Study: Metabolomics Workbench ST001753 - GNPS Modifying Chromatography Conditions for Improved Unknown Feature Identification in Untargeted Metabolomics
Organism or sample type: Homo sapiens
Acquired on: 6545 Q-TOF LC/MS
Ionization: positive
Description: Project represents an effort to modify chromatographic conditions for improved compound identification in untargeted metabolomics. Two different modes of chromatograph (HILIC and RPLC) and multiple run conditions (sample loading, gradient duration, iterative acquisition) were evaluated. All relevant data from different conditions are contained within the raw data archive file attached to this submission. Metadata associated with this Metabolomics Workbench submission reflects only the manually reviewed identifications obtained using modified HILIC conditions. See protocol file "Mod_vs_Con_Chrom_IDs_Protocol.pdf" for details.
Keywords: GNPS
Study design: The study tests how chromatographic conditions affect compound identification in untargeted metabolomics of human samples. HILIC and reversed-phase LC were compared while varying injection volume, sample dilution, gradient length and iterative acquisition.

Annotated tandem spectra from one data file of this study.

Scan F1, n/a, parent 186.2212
41.0388	132
57.0700	457	C4H9+ (piece *CCCC)
74.0968	220	C4H12N+
130.1584	639	C8H20N+ (piece *N(CCCC)CCCC)
186.2207	999	C12H28N+ precursor
Interpretation: [M+H]+ of Tributylamine (C12H27N); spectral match. CCCCN(CCCC)CCCC

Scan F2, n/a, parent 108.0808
41.0388	121	C3H5+ loss of C4H5N
42.0339	50	C2H4N+ loss of C5H6
53.0389	52
65.0384	207	C5H5+ loss of C2H5N
67.0537	98	C5H7+ loss of C2H3N
79.0545	36	C6H7+ loss of CH3N
80.0490	55	C5H6N+ loss of C2H4
81.0571	18
81.0715	16
92.0506	180
93.0553	62
106.0624	14
108.0798	999	C7H10N+ precursor
Interpretation: [M+H]+, C7H9N, c1cc(C)nc(C)c1, 2,6-Dimethylpyridine [level 2]

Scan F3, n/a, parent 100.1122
41.0391	127	C3H5+ loss of C3H9N
42.0340	62	C2H4N+ loss of C4H10
44.0499	999	C2H6N+ loss of C4H8
55.0543	269	C4H7+ loss of C2H7N
58.0296	268
69.0337	106
71.9299	118
72.0810	525	C4H10N+ loss of C2H4
72.9362	86
100.1114	154	C6H14N+ precursor
Interpretation: C6H14N+; most likely C6H13N as [M+H]+. No structure assigned.
Possible structures for C6H13N [M+H]+ (probability): CC1CCCCN1, p=0.13; Cyclohexylamine, NC1CCCCC1, p=0.06; 2,5-dimethylpyrrolidine, CC1CCC(C)N1, p=0.03; none of these, p=0.78

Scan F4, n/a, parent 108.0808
41.0387	105	C3H5+ loss of C4H5N
42.0332	19	C2H4N+ loss of C5H6
62.9998	10
65.0390	189	C5H5+ loss of C2H5N
66.0454	24
67.0428	52
67.0541	212	C5H7+ loss of C2H3N
79.0527	10
80.0492	58	C5H6N+ loss of C2H4
81.0561	11
81.0671	18
92.0482	109	C6H6N+ loss of CH4
93.0577	45	C6H7N+•
106.0630	31
108.0806	999	C7H10N+ precursor
Interpretation: [M+H]+ of 2,6-Dimethylpyridine (C7H9N); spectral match. Cc1cccc(C)n1

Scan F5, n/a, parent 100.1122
41.0386	139	C3H5+ loss of C3H9N
44.0503	999	C2H6N+ loss of C4H8
55.0544	471	C4H7+ loss of C2H7N
55.9352	75
58.0290	602
69.0342	166
71.9289	134
71.9521	65
72.0810	462	C4H10N+ loss of C2H4
72.9368	117
83.0855	112	C6H11+ loss of NH3
100.1126	454	C6H14N+ precursor
Interpretation: C6H14N+; most likely C6H13N as [M+H]+. No structure assigned.
Possible structures for C6H13N [M+H]+ (probability): CC1CCCCN1, p=0.13; Cyclohexylamine, NC1CCCCC1, p=0.06; 2,5-dimethylpyrrolidine, CC1CCC(C)N1, p=0.03; none of these, p=0.78

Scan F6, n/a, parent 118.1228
44.0501	999	C2H6N+ loss of C4H10O
45.0339	434	C2H5O+ loss of C4H11N
46.0658	95	C2H8N+ loss of C4H8O
58.0654	277	C3H8N+ loss of C3H8O
59.0734	117
72.0812	789	C4H10N+ loss of C2H6O
74.0969	252	C4H12N+ loss of C2H4O
100.1118	505	C6H14N+ loss of H2O
118.1225	259	C6H16NO+ precursor
Interpretation: Neutral formula C6H15NO ([M+H]+); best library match N,N-Diethylethanolamine, SMILES OCCN(CC)CC.

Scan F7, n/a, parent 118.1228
44.0497	999	C2H6N+ loss of C4H10O
45.0340	574	C2H5O+ loss of C4H11N
46.0652	124	C2H8N+ loss of C4H8O
58.0648	192	C3H8N+ loss of C3H8O
59.0731	257
72.0809	949	C4H10N+ loss of C2H6O
74.0964	327	C4H12N+ loss of C2H4O
100.1117	592	C6H14N+ loss of H2O
118.1222	358	C6H16NO+ precursor
Interpretation: C6H15NO, seen as [M+H]+. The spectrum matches N,N-Diethylethanolamine, CCN(CC)CCO (MSI level 2).

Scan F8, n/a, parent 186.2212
41.0389	163
57.0701	314	C4H9+ (piece *CCCC)
74.0967	233	C4H12N+
95.0859	27
128.1430	38	C8H18N+ (piece *N(CCCC)CCCC)
130.1591	671	C8H20N+ (piece *N(CCCC)CCCC)
186.2209	999	C12H28N+ precursor
Interpretation: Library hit: Tributylamine; C12H27N; [M+H]+; CCCCN(CCCC)CCCC.

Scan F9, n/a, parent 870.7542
67.0546	107	C5H7+
69.0667	91
79.0548	74	C6H7+
113.1306	101
259.2045	68	C18H27O+
261.1718	76
261.2178	284
263.2357	87	C18H31O+
317.2448	94	C21H33O2+
317.2825	78	C22H37O+
513.3951	108	C33H53O4+
573.4854	645	C37H65O4+
574.4882	195
575.5012	999	C37H67O4+
576.4962	160	C36H66NO4+
597.4853	822	C39H65O4+
598.4820	166	C38H64NO4+
599.5015	110	C39H67O4+
803.5282	69
853.7263	392	C55H97O6+ loss of NH3
854.7280	151
870.7520	744	C55H100NO6+ precursor
Interpretation: Level 3: TG 52:5 | C55H96O6 | [M+NH4]+.

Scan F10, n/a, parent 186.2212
41.0391	132	C3H5+
44.0489	32	C2H6N+
57.0699	570	C4H9+
74.0965	217	C4H12N+
114.0415	27
128.1420	90
130.1583	576	C8H20N+ loss of C4H8
186.2210	999	C12H28N+ precursor
Interpretation: The ion is C12H28N+.

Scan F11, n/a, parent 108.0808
41.0381	67	C3H5+ loss of C4H5N
62.9999	18
65.0380	120	C5H5+ loss of C2H5N
67.0543	320	C5H7+ loss of C2H3N
78.0347	19
79.0532	18	C6H7+ loss of CH3N
80.0491	113	C5H6N+ loss of C2H4
81.0573	27
81.0681	54
92.0487	116	C6H6N+ loss of CH4
93.0563	48	C6H7N+•
106.0620	20
108.0802	999	C7H10N+ precursor
Interpretation: [M+H]+ of 2,6-Dimethylpyridine (C7H9N); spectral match. Cc1cccc(C)n1 The spectrum does not separate it from 3,5-Dimethylpyridine (Cc1cncc(C)c1).

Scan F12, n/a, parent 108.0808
41.0389	107	C3H5+ loss of C4H5N
46.0640	25
65.0386	164	C5H5+ loss of C2H5N
66.0472	37
67.0551	188	C5H7+ loss of C2H3N
68.0353	14
80.0483	34	C5H6N+ loss of C2H4
81.0708	20
91.0526	47
92.0493	148	C6H6N+ loss of CH4
93.0566	82	C6H7N+•
108.0804	999	C7H10N+ precursor
Interpretation: Level 2: 2,6-Dimethylpyridine | C7H9N | [M+H]+ | c1cc(C)nc(C)c1

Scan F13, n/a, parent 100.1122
44.0500	999	C2H6N+ loss of C4H8
55.0546	326	C4H7+ loss of C2H7N
55.9346	55
58.0292	311
67.9353	61
69.0336	188
70.0641	43	C4H8N+ loss of C2H6
71.9296	219
72.0809	435	C4H10N+ loss of C2H4
72.9375	113
82.0655	61
100.1127	331	C6H14N+ precursor
Interpretation: C6H14N+; most likely C6H13N as [M+H]+. No structure assigned.
Possible structures for C6H13N [M+H]+ (probability): CC1CCCCN1, p=0.13; Cyclohexylamine, NC1CCCCC1, p=0.06; 2,5-dimethylpyrrolidine, CC1CCC(C)N1, p=0.03; none of these, p=0.78

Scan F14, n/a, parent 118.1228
44.0500	999	C2H6N+ loss of C4H10O
45.0343	370	C2H5O+ loss of C4H11N
46.0655	167	C2H8N+ loss of C4H8O
58.0658	197	C3H8N+ loss of C3H8O
59.0728	100
72.0809	717	C4H10N+ loss of C2H6O
74.0962	264	C4H12N+ loss of C2H4O
100.1121	433	C6H14N+ loss of H2O
118.1228	332	C6H16NO+ precursor
Interpretation: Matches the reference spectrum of N,N-Diethylethanolamine. Formula C6H15NO, ion [M+H]+, structure CCN(CC)CCO.

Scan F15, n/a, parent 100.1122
41.0395	195	C3H5+ loss of C3H9N
42.0346	110	C2H4N+ loss of C4H10
44.0503	999	C2H6N+ loss of C4H8
55.0535	234	C4H7+ loss of C2H7N
55.9339	47
57.0579	50
58.0297	569
69.0328	348
71.9295	107
72.0813	811	C4H10N+ loss of C2H4
72.9366	90
83.0855	106	C6H11+ loss of NH3
100.1116	440	C6H14N+ precursor
Interpretation: C6H14N+; most likely C6H13N as [M+H]+. No structure assigned.
Possible structures for C6H13N [M+H]+ (probability): CC1CCCCN1, p=0.13; Cyclohexylamine, NC1CCCCC1, p=0.06; 2,5-dimethylpyrrolidine, CC1CCC(C)N1, p=0.03; none of these, p=0.78

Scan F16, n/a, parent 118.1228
44.0497	999	C2H6N+ loss of C4H10O
45.0338	506	C2H5O+ loss of C4H11N
46.0647	62	C2H8N+ loss of C4H8O
58.0648	106	C3H8N+ loss of C3H8O
59.0729	184
72.0807	675	C4H10N+ loss of C2H6O
74.0963	303	C4H12N+ loss of C2H4O
100.1122	538	C6H14N+ loss of H2O
118.1217	300	C6H16NO+ precursor
Interpretation: Level 2: N,N-Diethylethanolamine | C6H15NO | [M+H]+ | CCN(CC)CCO

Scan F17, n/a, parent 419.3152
43.0545	283	C3H7+
57.0695	411	C4H9+
64.9755	58
71.0849	921	C5H11+
72.0863	57
85.1007	666	C6H13+
86.1047	62
149.0227	999	C8H5O3+
149.0988	49
167.0324	112	C8H7O4+
237.0822	41
239.0752	68
295.8389	116
324.8492	47
342.8500	52
358.8038	47
Interpretation: C26H42O4, seen as [M+H]+. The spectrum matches Bis(3,5,5-trimethylhexyl) phthalate, c1cccc(C(=O)OCCC(C)CC(C)(C)C)c1C(=O)OCCC(C)CC(C)(C)C (MSI level 2). A positional isomer or stereoisomer could give the same spectrum.

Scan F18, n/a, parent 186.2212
41.0385	182
44.0503	58
57.0696	470	C4H9+ (piece *CCCC)
72.0810	34	C4H10N+
74.0964	270	C4H12N+
130.1583	666	C8H20N+ (piece *N(CCCC)CCCC)
186.2201	999	C12H28N+ precursor
Interpretation: Neutral formula C12H27N ([M+H]+); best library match Tributylamine, SMILES CCCCN(CCCC)CCCC.

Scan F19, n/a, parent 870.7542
95.0849	96	C7H11+
109.0997	100
163.1495	149
189.1609	130
243.2109	123	C18H27+
244.2088	80
261.2233	234
313.2755	153	C22H35N+•
317.2469	122	C21H33O2+
571.4666	134
573.4839	544	C37H65O4+
574.4892	242
575.5016	999	C37H67O4+
576.5057	291
597.4838	640	C39H65O4+
598.4996	90	C35H68NO6+
732.6371	171
748.4794	79
775.9833	95
853.7280	405	C55H97O6+ loss of NH3
854.7356	132	C55H98O6+•
870.7466	766	C55H100NO6+ precursor
Interpretation: Level 3: TG 52:5 | C55H96O6 | [M+NH4]+.

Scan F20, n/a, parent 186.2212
41.0389	173	C3H5+
57.0702	546	C4H9+
72.0806	45	C4H10N+
73.0396	24
74.0962	268	C4H12N+
93.9664	24
128.1403	27
130.1580	453	C8H20N+ loss of C4H8
186.2208	999	C12H28N+ precursor
Interpretation: The ion is C12H28N+.

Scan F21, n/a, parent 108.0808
41.0390	139	C3H5+ loss of C4H5N
42.0336	28	C2H4N+ loss of C5H6
53.0379	25
65.0387	156	C5H5+ loss of C2H5N
67.0547	99	C5H7+ loss of C2H3N
80.0473	12
81.0441	16
81.0688	54
92.0480	79
93.0554	83
106.0597	11
108.0801	999	C7H10N+ precursor
Interpretation: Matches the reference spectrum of 2,6-Dimethylpyridine. Formula C7H9N, ion [M+H]+, structure Cc1cccc(C)n1.

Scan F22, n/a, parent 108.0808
41.0387	74	C3H5+ loss of C4H5N
42.0319	23
52.0307	25
65.0372	60
66.0458	12
67.0538	180	C5H7+ loss of C2H3N
77.0361	7
79.0554	14
80.0485	74	C5H6N+ loss of C2H4
81.0697	71
92.0488	137	C6H6N+ loss of CH4
93.0562	51	C6H7N+•
108.0798	999	C7H10N+ precursor
Interpretation: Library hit: 2,6-Dimethylpyridine; C7H9N; [M+H]+; n1c(C)cccc1C.

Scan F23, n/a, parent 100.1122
41.0386	161	C3H5+ loss of C3H9N
44.0497	999	C2H6N+ loss of C4H8
55.0543	353	C4H7+ loss of C2H7N
56.0503	55	C3H6N+ loss of C3H8
58.0288	234
70.0656	49	C4H8N+ loss of C2H6
71.9291	49
72.0808	625	C4H10N+ loss of C2H4
83.0857	87	C6H11+ loss of NH3
100.1110	338	C6H14N+ precursor
Interpretation: The ion is C6H14N+.

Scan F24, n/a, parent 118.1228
44.0498	999	C2H6N+ loss of C4H10O
45.0339	474	C2H5O+ loss of C4H11N
46.0649	153	C2H8N+ loss of C4H8O
58.0649	185	C3H8N+ loss of C3H8O
59.0731	110
72.0805	756	C4H10N+ loss of C2H6O
74.0961	250	C4H12N+ loss of C2H4O
100.1112	472	C6H14N+ loss of H2O
118.1219	231	C6H16NO+ precursor
Interpretation: [M+H]+, C6H15NO, CCN(CC)CCO, N,N-Diethylethanolamine [level 2]

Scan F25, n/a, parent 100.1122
41.0387	75	C3H5+ loss of C3H9N
44.0502	999	C2H6N+ loss of C4H8
45.0335	62
55.0547	411	C4H7+ loss of C2H7N
56.0496	56	C3H6N+ loss of C3H8
57.0572	42
58.0292	500
67.0411	44
69.0330	83
70.0640	62	C4H8N+ loss of C2H6
71.9287	138
72.0813	379	C4H10N+ loss of C2H4
72.9365	155
81.9392	47
83.0847	72	C6H11+ loss of NH3
100.1113	299	C6H14N+ precursor
Interpretation: C6H14N+; most likely C6H13N as [M+H]+. No structure assigned.
Possible structures for C6H13N [M+H]+ (probability): CC1CCCCN1, p=0.13; Cyclohexylamine, NC1CCCCC1, p=0.06; 2,5-dimethylpyrrolidine, CC1CCC(C)N1, p=0.03; none of these, p=0.78
